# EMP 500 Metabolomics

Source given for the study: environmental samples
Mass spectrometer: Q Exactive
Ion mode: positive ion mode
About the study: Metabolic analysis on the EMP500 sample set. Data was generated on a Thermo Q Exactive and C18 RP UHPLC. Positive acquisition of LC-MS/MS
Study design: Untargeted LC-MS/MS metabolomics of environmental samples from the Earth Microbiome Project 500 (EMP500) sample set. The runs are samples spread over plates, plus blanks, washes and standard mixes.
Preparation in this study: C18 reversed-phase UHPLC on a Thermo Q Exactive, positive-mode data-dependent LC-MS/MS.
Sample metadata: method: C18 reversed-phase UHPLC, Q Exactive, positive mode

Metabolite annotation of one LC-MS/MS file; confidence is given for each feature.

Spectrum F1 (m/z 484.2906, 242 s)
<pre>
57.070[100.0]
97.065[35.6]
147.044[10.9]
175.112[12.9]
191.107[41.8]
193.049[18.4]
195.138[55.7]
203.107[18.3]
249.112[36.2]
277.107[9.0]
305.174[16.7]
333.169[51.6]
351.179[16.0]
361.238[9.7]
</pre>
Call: C25H42NO8+; most likely C25H38O8 as [M+NH4]+. No structure assigned. (p = 0.98).
Fragment ions: 361.238 = C22H33O4+ (C3H9NO4 lost); 351.179 = C19H27O6+ (C6H15NO2 lost); 305.174 = C18H25O4+ (C7H17NO4 lost); 249.112 = C14H17O4+; 203.107 = C13H15O2+; 195.138 = C12H19O2+; 193.049 = C10H9O4+; 191.107 = C12H15O2+; 175.112 = C12H15O+; 147.044 = C9H7O2+; 97.065 = C6H9O+; 57.070 = C4H9+

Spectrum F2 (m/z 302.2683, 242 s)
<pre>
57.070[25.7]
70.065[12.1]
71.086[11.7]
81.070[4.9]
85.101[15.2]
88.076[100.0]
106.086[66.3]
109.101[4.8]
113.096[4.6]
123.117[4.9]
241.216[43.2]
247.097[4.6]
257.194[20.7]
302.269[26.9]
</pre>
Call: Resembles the [M+H]+ spectrum of Lauryl diethanolamide (CCCCCCCCCCCC(=O)N(CCO)CCO, m/z 288.2533); the precursor differs by +CH2. 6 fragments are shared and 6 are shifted. That gives C17H35NO3 ([M+H]+). Likely change: one more CH2 (methylated form or homolog). The link is tentative.
Fragment ions: 302.269 = precursor; 241.216 = C15H29O2+ (C2H7NO lost); 123.117 = C9H15+ (C8H21NO3 lost); 109.101 = C8H13+ (C9H23NO3 lost); 106.086 = C4H12NO2+ (C13H24O lost); 88.076 = C4H10NO+; 85.101 = C6H13+; 81.070 = C6H9+; 71.086 = C5H11+; 70.065 = C4H8N+; 57.070 = C4H9+

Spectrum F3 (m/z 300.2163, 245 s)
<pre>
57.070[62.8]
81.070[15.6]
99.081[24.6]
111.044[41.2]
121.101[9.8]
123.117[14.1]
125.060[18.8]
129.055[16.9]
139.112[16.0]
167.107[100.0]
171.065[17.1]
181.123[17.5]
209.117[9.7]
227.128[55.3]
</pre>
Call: Ion formula C16H30NO4+; adduct and structure open. (p = 1.00).
Fragment ions: 227.128 = C12H19O4+ (C4H11N lost); 181.123 = C11H17O2+ (C5H13NO2 lost); 171.065 = C8H11O4+ (C8H19N lost); 167.107 = C10H15O2+ (C6H15NO2 lost); 139.112 = C9H15O+ (C7H15NO3 lost); 129.055 = C6H9O3+ (C10H21NO lost); 125.060 = C7H9O2+ (C9H21NO2 lost); 123.117 = C9H15+ (C7H15NO4 lost); 121.101 = C9H13+ (C7H17NO4 lost); 111.044 = C6H7O2+ (C10H23NO2 lost); 99.081 = C6H11O+; 81.070 = C6H9+; 57.070 = C4H9+

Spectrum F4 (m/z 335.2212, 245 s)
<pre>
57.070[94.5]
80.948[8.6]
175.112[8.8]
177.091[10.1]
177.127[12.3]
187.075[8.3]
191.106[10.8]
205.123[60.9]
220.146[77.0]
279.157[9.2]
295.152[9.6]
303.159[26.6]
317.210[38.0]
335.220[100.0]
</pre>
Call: Ion formula C20H31O4+; adduct and structure open. (p = 0.99).
Fragment ions: 335.220 = precursor; 317.210 = C20H29O3+ (H2O lost); 220.146 = C14H20O2+•; 205.123 = C13H17O2+ (C7H14O2 lost); 191.106 = C12H15O2+ (C8H16O2 lost); 177.127 = C12H17O+ (C8H14O3 lost); 177.091 = C11H13O2+ (C9H18O2 lost); 175.112 = C12H15O+ (C8H16O3 lost); 57.070 = C4H9+

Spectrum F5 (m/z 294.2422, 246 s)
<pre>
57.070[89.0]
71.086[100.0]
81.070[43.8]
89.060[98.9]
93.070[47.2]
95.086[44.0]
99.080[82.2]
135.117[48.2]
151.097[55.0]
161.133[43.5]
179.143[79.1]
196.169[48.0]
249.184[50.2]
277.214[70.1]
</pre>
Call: Ion formula C18H32NO2+; adduct and structure open. (p = 1.00).
Fragment ions: 249.184 = C16H25O2+ (C2H7N lost); 196.169 = C12H22NO+ (C6H10O lost); 179.143 = C12H19O+ (C6H13NO lost); 161.133 = C12H17+ (C6H15NO2 lost); 135.117 = C10H15+ (C8H17NO2 lost); 99.080 = C6H11O+ (C12H21NO lost); 95.086 = C7H11+ (C11H21NO2 lost); 93.070 = C7H9+; 81.070 = C6H9+; 71.086 = C5H11+; 57.070 = C4H9+
